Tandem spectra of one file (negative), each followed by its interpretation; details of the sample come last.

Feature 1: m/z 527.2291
59.0139	69	C2H3O2-
121.0296	100	C7H5O2-
137.0609	9	C8H9O2-
335.1662	7	C22H23O3-
390.8117	8
467.2090	8	C27H31O7- loss of C2H4O2
Assignment: Likely formula C29H36O9 ([M-H]-, ion C29H35O9-). Estimated probability 0.80. CE 27.5.
Possible structures for C29H36O9 [M-H]- (probability): orthosiphonone C, C=CC1(C)CC(=O)C2C(O)(C1=O)C(OC(C)=O)CC1C(C)(C)C(O)C(OC(=O)c3ccccc3)C(O)C12C 0.20 | not listed 0.80

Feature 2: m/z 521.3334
59.0139	22	C2H3O2-
71.0137	8	C3H3O2-
73.0297	2	C3H5O2-
83.0138	2	C4H3O2-
85.0294	4	C4H5O2-
89.0246	6	C3H5O3-
95.0141	1
99.0089	1
101.0245	9	C4H5O3-
113.0245	4	C5H5O3-
119.0501	1
125.0241	1
147.1817	1
149.0607	4	C9H9O2-
151.0403	1
167.0715	10	C9H11O3-
176.0481	1
190.0640	1
191.0357	1
341.1037	1
341.2700	9	C20H37O4-
357.0996	1
359.1478	1
359.2804	37	C20H39O5-
371.1140	8
477.3069	1
503.3210	1
521.3334	100	C26H49O10- (precursor)
Assignment: Likely formula C26H50O10 ([M-H]-, ion C26H49O10-). Estimated probability 0.95. CE 27.5.

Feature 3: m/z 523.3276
57.0341	1
71.0138	2	C3H3O2-
72.0215	4
73.0296	9	C3H5O2-
85.0295	11	C4H5O2-
85.0655	1
87.0452	1
111.0816	33	C7H11O-
113.0605	2
115.0763	8	C6H11O2-
123.0813	7	C8H11O-
125.0605	2	C7H9O2-
127.0767	2
129.0923	5	C7H13O2-
141.0922	18	C8H13O2-
159.1025	5	C8H15O3-
167.1084	8	C10H15O2-
203.1290	48	C10H19O4-
231.1404	1
249.1496	2
273.1496	2
301.1817	4	C19H25O3-
319.1917	4	C19H27O4-
373.2010	1
395.2606	2	C26H35O3-
413.2689	1
520.9209	1
523.3287	100	C29H47O8- (precursor)
Assignment: Likely formula C29H48O8 ([M-H]-, ion C29H47O8-). Likely class: Steroids and steroid derivatives. Estimated probability 0.99. CE 27.5.

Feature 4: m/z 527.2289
59.0138	10	C2H3O2-
61.9882	6
97.0292	4	C5H5O2-
101.0242	4	C4H5O3-
109.0293	19	C6H5O2-
121.0293	5	C7H5O2-
123.0454	11	C7H7O2-
125.0243	21	C6H5O3-
137.0244	17	C7H5O3-
139.0399	5	C7H7O3-
149.0245	8	C8H5O3-
151.0399	10	C8H7O3-
161.0607	10	C10H9O2-
165.0194	8	C8H5O4-
179.0353	12	C9H7O4-
187.0399	9	C11H7O3-
188.0481	8	C11H8O3-•
202.0634	5
203.0713	28	C12H11O3-
205.0507	25	C11H9O4-
227.0712	5	C14H11O3-
245.0816	37	C14H13O4-
247.0596	5
289.0718	68	C15H13O6-
329.1747	5
483.1997	4
491.2246	8
527.2272	100	C29H35O9- (precursor)
Assignment: Tentative composition C29H35O9-. Estimated probability 0.63. CE 27.5.

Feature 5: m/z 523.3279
59.0139	100	C2H3O2-
71.0138	4	C3H3O2-
83.0503	7	C5H7O-
85.0294	8	C4H5O2-
113.0243	2
159.1025	9	C8H15O3-
167.0713	2
257.1544	4	C17H21O2-
275.1635	2
319.1908	7	C19H27O4-
445.2960	5	C27H41O5- loss of C2H6O3
463.3075	31	C27H43O6- loss of C2H4O2
523.3331	19	C29H47O8- (precursor)
Assignment: Composition C29H47O8-; not identified further. Estimated probability 0.99. CE 27.5.

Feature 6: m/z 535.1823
83.0139	38	C4H3O2-
122.0375	7
123.0453	5	C7H7O2-
137.0242	9	C7H5O3-
137.0607	11	C8H9O2-
151.0402	16	C8H7O3-
206.0586	3
207.0655	5	C11H11O4-
221.0818	7	C12H13O4-
225.0766	2
358.1061	23	C19H18O7-•
373.1294	100	C20H21O7-
535.1819	21	C26H31O12- (precursor)
Assignment: Likely formula C26H32O12 ([M-H]-, ion C26H31O12-). Likely class: Lignan glycosides. Estimated probability 1.00. CE 27.5.

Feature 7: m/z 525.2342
59.0138	10	C2H3O2-
285.1502	9	C18H21O3-
315.1604	11	C19H23O4-
345.1710	31	C20H25O5-
363.1817	100	C20H27O6-
479.3018	3
504.3643	3
525.2354	78	C26H37O11- (precursor)
Assignment: Likely formula C26H38O11 ([M-H]-, ion C26H37O11-). Estimated probability 0.99. CE 27.5.

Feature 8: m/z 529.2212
61.9883	8
121.0299	2
313.1815	78	C20H25O3-
331.1916	100	C20H27O4-
493.2448	73	C26H37O9- loss of HCl
529.2174	11	C26H38ClO9- (precursor)
Assignment: Likely formula C26H38O9 ([M+Cl]-, ion C26H38ClO9-). Estimated probability 0.98. CE 27.5.

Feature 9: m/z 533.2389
59.0139	9	C2H3O2-
85.0295	2
97.0296	3
231.1027	9	C14H15O3-
313.1451	5	C19H21O4-
328.1684	27	C20H24O4-•
329.1761	100	C20H25O4-
355.1916	2
473.2202	6
533.2397	84	C28H37O10- (precursor)
Assignment: Likely formula C28H38O10 ([M-H]-, ion C28H37O10-). Likely class: Prenol lipids. Estimated probability 0.96. CE 27.5.

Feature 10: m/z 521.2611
59.0139	21	C2H3O2-
71.0138	22	C3H3O2-
73.0295	13	C3H5O2-
75.0087	4
78.9591	2
83.0140	7	C4H3O2-
85.0294	10	C4H5O2-
89.0246	5	C3H5O3-
96.9602	13
96.9695	11
99.0089	5	C4H3O3-
101.0244	32	C4H5O3-
113.0244	19	C5H5O3-
159.0296	4	C6H7O5-
161.0457	21	C6H9O5-
315.1832	19
461.2393	100	C22H37O10- loss of C2H4O2
521.2644	2	C24H41O12- (precursor)
Assignment: Likely formula C22H38O10 ([M+CH3COO]-, ion C24H41O12-). Estimated probability 0.92. CE 27.5.

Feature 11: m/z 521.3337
59.0138	45	C2H3O2-
71.0138	9	C3H3O2-
73.0295	4	C3H5O2-
83.0139	1
85.0295	5	C4H5O2-
87.0087	1
89.0246	4	C3H5O3-
99.0089	1
101.0245	11	C4H5O3-
113.0245	5	C5H5O3-
119.0350	1
175.0249	1
341.2691	3	C20H37O4-
359.2802	19	C20H39O5-
461.2540	1
521.3335	100	C26H49O10- (precursor)
Assignment: Composition C26H49O10-; not identified further. Estimated probability 1.00. CE 27.5.

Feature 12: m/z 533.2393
329.1762	100	C20H25O4-
533.2399	27	C28H37O10- (precursor)
Assignment: Likely formula C28H38O10 ([M-H]-, ion C28H37O10-). Likely class: Prenol lipids. Estimated probability 0.99. CE 27.5.

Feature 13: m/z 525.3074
59.0139	100	C2H3O2-
71.0137	9	C3H3O2-
89.0247	3
101.0243	7	C4H5O3-
113.0245	3
121.0295	8	C7H5O2-
161.0453	2
465.2851	20	C26H41O7- loss of C2H4O2
479.2644	3
525.3062	20	C28H45O9- (precursor)
Assignment: Composition C28H45O9-; not identified further. Estimated probability 1.00. CE 27.5.

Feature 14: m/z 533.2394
231.1026	2
328.1678	9
329.1760	100	C20H25O4-
473.2193	5	C26H33O8- loss of C2H4O2
533.2399	41	C28H37O10- (precursor)
Assignment: Likely formula C28H38O10 ([M-H]-, ion C28H37O10-). Likely class: Prenol lipids. Estimated probability 0.99. CE 27.5.

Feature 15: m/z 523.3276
57.0341	1
71.0138	2	C3H3O2-
72.0215	4
73.0296	9	C3H5O2-
85.0295	11	C4H5O2-
85.0655	1
87.0452	1
111.0816	33	C7H11O-
113.0605	2
115.0763	8	C6H11O2-
123.0813	7	C8H11O-
125.0605	2	C7H9O2-
127.0767	2
129.0923	5	C7H13O2-
141.0922	18	C8H13O2-
159.1025	5	C8H15O3-
167.1084	8	C10H15O2-
203.1290	48	C10H19O4-
231.1404	1
249.1496	2
273.1496	2
301.1817	4	C19H25O3-
319.1917	4	C19H27O4-
373.2010	1
395.2606	2	C26H35O3-
413.2689	1
520.9209	1
523.3287	100	C29H47O8- (precursor)
Assignment: Likely formula C29H48O8 ([M-H]-, ion C29H47O8-). Estimated probability 0.99. CE 27.5.

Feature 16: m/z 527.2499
59.0139	100	C2H3O2-
61.9883	17
71.0139	9	C3H3O2-
97.0293	9	C5H5O2-
111.0451	8	C6H7O2-
119.0501	7	C8H7O-
121.0664	7	C8H9O-
123.0814	9	C8H11O-
134.0373	7
135.0455	35	C8H7O2-
137.0609	21	C8H9O2-
150.0321	17	C8H6O3-•
155.1076	31	C9H15O2-
165.0559	38	C9H9O3-
179.1080	8	C11H15O2-
181.0873	84	C10H13O3-
199.0973	8	C10H15O4-
233.1191	7	C14H17O3-
299.1644	6
317.1757	9	C19H25O4-
329.1768	7	C20H25O4-
331.1541	8
347.1862	21	C20H27O5-
365.1978	15	C20H29O6-
385.1537	6
479.2026	17
491.2065	6
509.2060	6
Assignment: Composition C26H39O11-; not identified further. Estimated probability 0.90. CE 27.5.

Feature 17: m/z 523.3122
59.0138	40	C2H3O2-
71.0138	15	C3H3O2-
73.0295	4	C3H5O2-
85.0295	7	C4H5O2-
89.0245	3
101.0245	9	C4H5O3-
113.0243	7	C5H5O3-
269.2129	3
287.2229	42	C16H31O4-
431.2652	100	C22H39O8- loss of C3H8O3
449.2755	37	C22H41O9- loss of C3H6O2
Assignment: Composition C25H47O11-; not identified further. Estimated probability 0.97. CE 27.5.

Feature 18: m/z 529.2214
59.0139	32	C2H3O2-
121.0294	7	C7H5O2-
313.1813	88	C20H25O3-
331.1916	100	C20H27O4-
367.2502	7	C21H35O5-
493.2449	85	C26H37O9- loss of HCl
Assignment: Likely formula C26H38O9 ([M+Cl]-, ion C26H38ClO9-). Estimated probability 0.98. CE 27.5.

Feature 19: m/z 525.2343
59.0139	8	C2H3O2-
87.0451	7	C4H7O2-
137.0973	6	C9H13O-
155.1077	32	C9H15O2-
163.0765	4
179.1081	6	C11H15O2-
181.0870	100	C10H13O3-
195.1023	4
199.0979	7	C10H15O4-
241.1080	3
283.1186	4	C14H19O6-
343.1402	4	C16H23O8-
525.2339	67	C26H37O11- (precursor)
Assignment: Likely formula C26H38O11 ([M-H]-, ion C26H37O11-). Estimated probability 0.98. CE 27.5.

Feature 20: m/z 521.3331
59.0138	13	C2H3O2-
71.0138	6	C3H3O2-
73.0295	1
83.0138	1
85.0294	3	C4H5O2-
89.0244	5	C3H5O3-
101.0244	7	C4H5O3-
113.0240	4	C5H5O3-
119.0347	1
313.2395	1
341.2695	6	C20H37O4-
357.2676	1
359.2806	35	C20H39O5-
503.3238	3	C26H47O9- loss of H2O
518.7180	1
521.3332	100	C26H49O10- (precursor)
Assignment: Likely formula C26H50O10 ([M-H]-, ion C26H49O10-). Estimated probability 0.98. CE 27.5.

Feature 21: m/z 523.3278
59.0138	100	C2H3O2-
85.0294	2
89.0244	2
155.1077	4	C9H15O2-
343.1541	5
361.1656	12
463.3052	11
523.3275	19	C29H47O8- (precursor)
Assignment: Composition C29H47O8-; not identified further. Estimated probability 0.99. CE 27.5.

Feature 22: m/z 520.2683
78.9591	21	O3P-
96.9698	4
152.9959	100	C3H6O5P-
171.0070	3
433.2365	18	C21H38O7P- loss of C3H5NO2
520.2679	18	C24H43NO9P- (precursor)
Assignment: Likely formula C24H44NO9P ([M-H]-, ion C24H43NO9P-). Likely class: Glycerophospholipids. Estimated probability 1.00. CE 27.5.

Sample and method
Study organism: Taxus wallichiana var. chinensis
Mass spectrometer: Q Exactive
Dataset: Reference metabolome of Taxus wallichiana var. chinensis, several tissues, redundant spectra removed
